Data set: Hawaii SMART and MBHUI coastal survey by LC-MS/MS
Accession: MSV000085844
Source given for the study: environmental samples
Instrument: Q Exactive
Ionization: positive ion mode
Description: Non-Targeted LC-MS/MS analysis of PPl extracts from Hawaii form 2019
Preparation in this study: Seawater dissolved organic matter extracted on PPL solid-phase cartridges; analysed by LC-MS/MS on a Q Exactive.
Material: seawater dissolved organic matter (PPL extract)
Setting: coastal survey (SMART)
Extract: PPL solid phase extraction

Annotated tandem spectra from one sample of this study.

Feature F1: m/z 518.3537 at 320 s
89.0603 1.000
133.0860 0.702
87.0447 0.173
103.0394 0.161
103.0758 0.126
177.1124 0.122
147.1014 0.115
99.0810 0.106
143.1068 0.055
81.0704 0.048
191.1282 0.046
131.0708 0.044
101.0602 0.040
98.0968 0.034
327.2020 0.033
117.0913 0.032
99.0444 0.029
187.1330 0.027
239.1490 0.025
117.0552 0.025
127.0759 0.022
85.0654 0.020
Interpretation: C23H52NO11+; most likely C23H48O11 as [M+NH4]+. No structure assigned. Likely class: Organooxygen compounds.
Peak assignments: 191.1282 C9H19O4+; 177.1124 C8H17O4+; 147.1014 C7H15O3+; 143.1068 C8H15O2+; 133.0860 C6H13O3+; 131.0708 C6H11O3+; 103.0758 C5H11O2+; 103.0394 C4H7O3+; 101.0602 C5H9O2+; 99.0810 C6H11O+; 89.0603 C4H9O2+; 87.0447 C4H7O2+; 81.0704 C6H9+

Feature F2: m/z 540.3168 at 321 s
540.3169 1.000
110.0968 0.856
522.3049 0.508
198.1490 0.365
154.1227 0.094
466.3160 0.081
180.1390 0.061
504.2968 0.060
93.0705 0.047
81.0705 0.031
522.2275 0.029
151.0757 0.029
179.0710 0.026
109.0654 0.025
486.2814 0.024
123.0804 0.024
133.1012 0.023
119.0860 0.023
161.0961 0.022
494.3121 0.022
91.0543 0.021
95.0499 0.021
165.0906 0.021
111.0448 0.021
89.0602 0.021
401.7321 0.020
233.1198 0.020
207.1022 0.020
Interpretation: Level 4: C27H40F3N5O3 | [M+H]+.
Peak assignments: 540.3169 C27H41F3N5O3+ precursor; 522.3049 C27H39F3N5O2+ (loss of H2O); 504.2968 C27H37F3N5O+ (loss of 2 H2O); 466.3160 C25H39F3N5+ (loss of C2H2O3); 198.1490 C11H20NO2+; 154.1227 C9H16NO+; 110.0968 C7H12N+

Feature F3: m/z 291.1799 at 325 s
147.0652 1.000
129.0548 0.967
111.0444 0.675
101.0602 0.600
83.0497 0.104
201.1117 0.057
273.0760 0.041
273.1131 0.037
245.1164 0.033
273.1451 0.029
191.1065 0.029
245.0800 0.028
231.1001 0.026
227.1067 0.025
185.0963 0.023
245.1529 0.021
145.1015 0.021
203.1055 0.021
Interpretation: C14H27O6+; most likely C14H26O6 as [M+H]+. No structure assigned. Likely class: Fatty Acyls.
Peak assignments: 201.1117 C10H17O4+ (loss of C4H10O2); 147.0652 C6H11O4+; 129.0548 C6H9O3+; 111.0444 C6H7O2+; 101.0602 C5H9O2+; 83.0497 C5H7O+

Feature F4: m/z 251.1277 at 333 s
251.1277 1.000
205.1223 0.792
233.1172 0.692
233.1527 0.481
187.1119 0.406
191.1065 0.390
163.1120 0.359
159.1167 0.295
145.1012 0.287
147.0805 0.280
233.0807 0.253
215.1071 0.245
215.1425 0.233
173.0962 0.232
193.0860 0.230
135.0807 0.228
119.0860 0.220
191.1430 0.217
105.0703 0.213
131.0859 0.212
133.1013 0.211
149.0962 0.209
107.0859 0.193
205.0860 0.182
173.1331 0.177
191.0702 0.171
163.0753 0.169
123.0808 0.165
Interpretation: The ion is C14H19O4+.
Peak assignments: 251.1277 C14H19O4+ precursor; 233.1172 C14H17O3+ (loss of H2O); 215.1071 C14H15O2+ (loss of 2 H2O); 205.1223 C13H17O2+ (loss of CH2O2); 205.0860 C12H13O3+ (loss of C2H6O); 193.0860 C11H13O3+ (loss of C3H6O); 191.1065 C12H15O2+ (loss of C2H4O2); 191.0702 C11H11O3+ (loss of C3H8O); 187.1119 C13H15O+ (loss of CH2O2 + H2O); 173.1331 C13H17+ (loss of CH2O4); 173.0962 C12H13O+ (loss of C2H6O3); 163.1120 C11H15O+ (loss of C3H4O3); 163.0753 C10H11O2+ (loss of C4H8O2); 159.1167 C12H15+ (loss of C2H4O4); 149.0962 C10H13O+; 147.0805 C10H11O+; 145.1012 C11H13+; 135.0807 C9H11O+; 133.1013 C10H13+; 131.0859 C10H11+; 123.0808 C8H11O+; 119.0860 C9H11+; 107.0859 C8H11+; 105.0703 C8H9+

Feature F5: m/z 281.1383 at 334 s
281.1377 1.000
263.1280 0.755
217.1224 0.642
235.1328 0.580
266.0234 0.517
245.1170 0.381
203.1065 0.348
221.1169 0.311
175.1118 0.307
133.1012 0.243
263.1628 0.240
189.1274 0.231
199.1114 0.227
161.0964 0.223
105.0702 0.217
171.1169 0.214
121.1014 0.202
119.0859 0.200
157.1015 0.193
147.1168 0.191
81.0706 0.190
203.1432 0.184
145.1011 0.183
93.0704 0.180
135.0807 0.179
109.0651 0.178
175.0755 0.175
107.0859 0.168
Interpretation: C15H21O5+; most likely C15H20O5 as [M+H]+. No structure assigned.
Peak assignments: 281.1377 C15H21O5+ precursor; 263.1280 C15H19O4+ (loss of H2O); 245.1170 C15H17O3+ (loss of 2 H2O); 235.1328 C14H19O3+ (loss of CH2O2); 221.1169 C13H17O3+ (loss of C2H4O2); 217.1224 C14H17O2+ (loss of CH2O2 + H2O); 203.1432 C14H19O+ (loss of CH2O4); 203.1065 C13H15O2+ (loss of C2H6O3); 199.1114 C14H15O+ (loss of CH6O4); 189.1274 C13H17O+ (loss of C2H4O4); 175.1118 C12H15O+; 175.0755 C11H11O2+; 171.1169 C13H15+; 161.0964 C11H13O+; 157.1015 C12H13+; 147.1168 C11H15+; 145.1011 C11H13+; 135.0807 C9H11O+; 133.1012 C10H13+; 121.1014 C9H13+; 119.0859 C9H11+; 109.0651 C7H9O+; 107.0859 C8H11+; 105.0702 C8H9+; 93.0704 C7H9+; 81.0706 C6H9+

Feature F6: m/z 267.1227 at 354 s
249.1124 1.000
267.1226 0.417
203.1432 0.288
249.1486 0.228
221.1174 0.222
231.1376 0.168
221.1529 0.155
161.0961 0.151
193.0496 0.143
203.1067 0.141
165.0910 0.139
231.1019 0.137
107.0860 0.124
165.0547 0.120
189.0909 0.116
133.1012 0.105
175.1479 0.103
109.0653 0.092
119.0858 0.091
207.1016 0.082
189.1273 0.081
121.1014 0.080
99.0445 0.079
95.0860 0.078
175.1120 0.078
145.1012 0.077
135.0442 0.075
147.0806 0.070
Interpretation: The ion is C14H19O5+.
Peak assignments: 267.1226 C14H19O5+ precursor; 249.1124 C14H17O4+ (loss of H2O); 231.1019 C14H15O3+ (loss of 2 H2O); 221.1174 C13H17O3+ (loss of CH2O2); 207.1016 C12H15O3+ (loss of C2H4O2); 203.1067 C13H15O2+ (loss of CH2O2 + H2O); 193.0496 C10H9O4+ (loss of C4H10O); 189.1273 C13H17O+ (loss of CH2O4); 189.0909 C12H13O2+ (loss of C2H6O3); 175.1120 C12H15O+ (loss of C2H4O4); 165.0910 C10H13O2+; 165.0547 C9H9O3+; 161.0961 C11H13O+; 147.0806 C10H11O+; 145.1012 C11H13+; 135.0442 C8H7O2+; 133.1012 C10H13+; 121.1014 C9H13+; 119.0858 C9H11+; 109.0653 C7H9O+; 107.0860 C8H11+; 99.0445 C5H7O2+; 95.0860 C7H11+

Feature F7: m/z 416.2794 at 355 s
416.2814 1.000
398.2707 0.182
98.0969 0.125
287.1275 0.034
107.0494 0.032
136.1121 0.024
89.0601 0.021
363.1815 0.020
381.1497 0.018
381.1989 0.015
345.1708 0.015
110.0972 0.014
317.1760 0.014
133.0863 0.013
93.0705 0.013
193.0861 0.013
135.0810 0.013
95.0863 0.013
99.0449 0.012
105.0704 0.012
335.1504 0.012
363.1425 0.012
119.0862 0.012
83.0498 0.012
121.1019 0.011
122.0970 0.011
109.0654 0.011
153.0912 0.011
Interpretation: The ion is C25H38NO4+.
Peak assignments: 416.2814 C25H38NO4+ precursor; 398.2707 C25H36NO3+ (loss of H2O); 317.1760 C19H25O4+ (loss of C6H13N); 287.1275 C17H19O4+; 193.0861 C11H13O3+; 153.0912 C9H13O2+; 136.1121 C9H14N+; 135.0810 C9H11O+; 122.0970 C8H12N+; 121.1019 C9H13+; 119.0862 C9H11+; 110.0972 C7H12N+; 109.0654 C7H9O+; 107.0494 C7H7O+; 105.0704 C8H9+; 99.0449 C5H7O2+; 98.0969 C6H12N+; 95.0863 C7H11+; 93.0705 C7H9+; 83.0498 C5H7O+

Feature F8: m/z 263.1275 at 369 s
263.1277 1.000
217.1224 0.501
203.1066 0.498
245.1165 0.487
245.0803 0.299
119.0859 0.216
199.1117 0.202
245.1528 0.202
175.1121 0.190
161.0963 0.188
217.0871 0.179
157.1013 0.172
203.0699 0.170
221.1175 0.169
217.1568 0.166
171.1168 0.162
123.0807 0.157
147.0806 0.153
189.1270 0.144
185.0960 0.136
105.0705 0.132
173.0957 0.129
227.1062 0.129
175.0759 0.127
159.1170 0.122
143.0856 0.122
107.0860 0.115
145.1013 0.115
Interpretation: The ion is C15H19O4+.
Peak assignments: 263.1277 C15H19O4+ precursor; 227.1062 C15H15O2+ (loss of 2 H2O); 221.1175 C13H17O3+ (loss of C2H2O); 217.1224 C14H17O2+ (loss of CH2O2); 217.0871 C13H13O3+ (loss of C2H6O); 203.1066 C13H15O2+ (loss of C2H4O2); 203.0699 C12H11O3+ (loss of C3H8O); 199.1117 C14H15O+ (loss of CH2O2 + H2O); 189.1270 C13H17O+ (loss of C2H2O3); 185.0960 C13H13O+ (loss of C2H6O3); 175.1121 C12H15O+ (loss of C3H4O3); 175.0759 C11H11O2+ (loss of C4H8O2); 173.0957 C12H13O+ (loss of C3H6O3); 171.1168 C13H15+ (loss of C2H4O4); 161.0963 C11H13O+; 159.1170 C12H15+; 157.1013 C12H13+; 147.0806 C10H11O+; 145.1013 C11H13+; 143.0856 C11H11+; 123.0807 C8H11O+; 119.0859 C9H11+; 107.0860 C8H11+; 105.0705 C8H9+

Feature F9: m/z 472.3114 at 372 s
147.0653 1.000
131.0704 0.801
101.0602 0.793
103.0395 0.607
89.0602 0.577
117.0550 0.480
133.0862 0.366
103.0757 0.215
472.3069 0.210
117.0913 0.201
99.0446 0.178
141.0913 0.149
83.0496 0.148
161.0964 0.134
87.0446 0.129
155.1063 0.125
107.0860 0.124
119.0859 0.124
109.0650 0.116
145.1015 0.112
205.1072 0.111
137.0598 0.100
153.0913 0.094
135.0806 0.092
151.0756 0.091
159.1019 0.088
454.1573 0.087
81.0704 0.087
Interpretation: C21H46NO10+; most likely C21H42O10 as [M+NH4]+. No structure assigned.
Peak assignments: 205.1072 C9H17O5+; 161.0964 C11H13O+; 159.1019 C8H15O3+; 155.1063 C9H15O2+; 153.0913 C9H13O2+; 151.0756 C9H11O2+; 147.0653 C6H11O4+; 145.1015 C11H13+; 141.0913 C8H13O2+; 137.0598 C8H9O2+; 135.0806 C9H11O+; 133.0862 C6H13O3+; 131.0704 C6H11O3+; 119.0859 C9H11+; 117.0913 C6H13O2+; 117.0550 C5H9O3+; 109.0650 C7H9O+; 107.0860 C8H11+; 103.0757 C5H11O2+; 103.0395 C4H7O3+; 101.0602 C5H9O2+; 99.0446 C5H7O2+; 89.0602 C4H9O2+; 87.0446 C4H7O2+; 83.0496 C5H7O+; 81.0704 C6H9+
Chance of each structure for C21H42O10 [M+NH4]+: CCCCOCCOCCOCCOCCOCCOCCOCCOCC(=O)OC 7%; CCCOCCOCCOCCOCCOCCOCCOCCOCCC(=O)OC 4%; COC(=O)CCOCCOCCOCCOCCOCCOCCOCCOC(C)C 3%; none of these 86%

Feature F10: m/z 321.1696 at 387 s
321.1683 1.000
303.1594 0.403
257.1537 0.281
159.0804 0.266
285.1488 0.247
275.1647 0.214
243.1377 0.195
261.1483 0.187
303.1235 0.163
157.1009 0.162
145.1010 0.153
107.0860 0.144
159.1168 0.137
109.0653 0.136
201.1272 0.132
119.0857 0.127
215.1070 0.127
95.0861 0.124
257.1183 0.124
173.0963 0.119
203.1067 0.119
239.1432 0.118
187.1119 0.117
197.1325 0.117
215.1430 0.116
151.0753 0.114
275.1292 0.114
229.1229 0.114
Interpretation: No annotation.

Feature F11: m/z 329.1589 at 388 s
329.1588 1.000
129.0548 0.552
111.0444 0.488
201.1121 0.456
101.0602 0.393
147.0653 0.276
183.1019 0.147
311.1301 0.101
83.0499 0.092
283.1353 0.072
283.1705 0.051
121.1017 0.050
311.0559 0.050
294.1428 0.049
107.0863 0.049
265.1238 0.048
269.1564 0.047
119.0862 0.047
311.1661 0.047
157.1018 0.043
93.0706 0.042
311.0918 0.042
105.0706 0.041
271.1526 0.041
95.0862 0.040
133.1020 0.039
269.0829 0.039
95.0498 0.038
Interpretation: The ion is C16H25O7+.
Peak assignments: 329.1588 C16H25O7+ precursor; 201.1121 C10H17O4+; 183.1019 C10H15O3+; 157.1018 C12H13+; 147.0653 C6H11O4+; 133.1020 C10H13+; 129.0548 C6H9O3+; 121.1017 C9H13+; 119.0862 C9H11+; 111.0444 C6H7O2+; 107.0863 C8H11+; 105.0706 C8H9+; 101.0602 C5H9O2+; 95.0862 C7H11+; 95.0498 C6H7O+; 93.0706 C7H9+; 83.0499 C5H7O+
Chance of each structure for C16H26O8 [M+H-H2O]+: 6-[4-(5-carboxypentanoyloxy)butoxy]-6-oxohexanoic acid, O=C(O)CCCCC(=O)OCCCCOC(=O)CCCCC(=O)O 31%; 6-[3-(5-carboxypentanoyloxy)butoxy]-6-oxohexanoic acid, CC(CCOC(=O)CCCCC(=O)O)OC(=O)CCCCC(=O)O 12%; CC(COC(=O)CCCCC(=O)O)COC(=O)CCCCC(=O)O 12%; none of these 45%

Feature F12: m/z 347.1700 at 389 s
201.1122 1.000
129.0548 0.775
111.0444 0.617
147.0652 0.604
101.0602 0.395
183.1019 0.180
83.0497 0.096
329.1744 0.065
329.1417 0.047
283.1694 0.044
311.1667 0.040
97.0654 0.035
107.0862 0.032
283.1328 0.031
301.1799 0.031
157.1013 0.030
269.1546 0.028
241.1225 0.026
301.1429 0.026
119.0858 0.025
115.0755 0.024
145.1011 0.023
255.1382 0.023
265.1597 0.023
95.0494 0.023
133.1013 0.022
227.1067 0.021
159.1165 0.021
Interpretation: C16H27O8+; most likely C16H26O8 as [M+H]+. No structure assigned.
Peak assignments: 201.1122 C10H17O4+; 183.1019 C10H15O3+; 147.0652 C6H11O4+; 129.0548 C6H9O3+; 111.0444 C6H7O2+; 101.0602 C5H9O2+; 83.0497 C5H7O+
Chance of each structure for C16H26O8 [M+H]+: 6-[4-(5-carboxypentanoyloxy)butoxy]-6-oxohexanoic acid, O=C(O)CCCCC(=O)OCCCCOC(=O)CCCCC(=O)O 46%; 6-[3-(5-carboxypentanoyloxy)butoxy]-6-oxohexanoic acid, CC(CCOC(=O)CCCCC(=O)O)OC(=O)CCCCC(=O)O 15%; CC(COC(=O)CCCCC(=O)O)COC(=O)CCCCC(=O)O 5%; none of these 34%
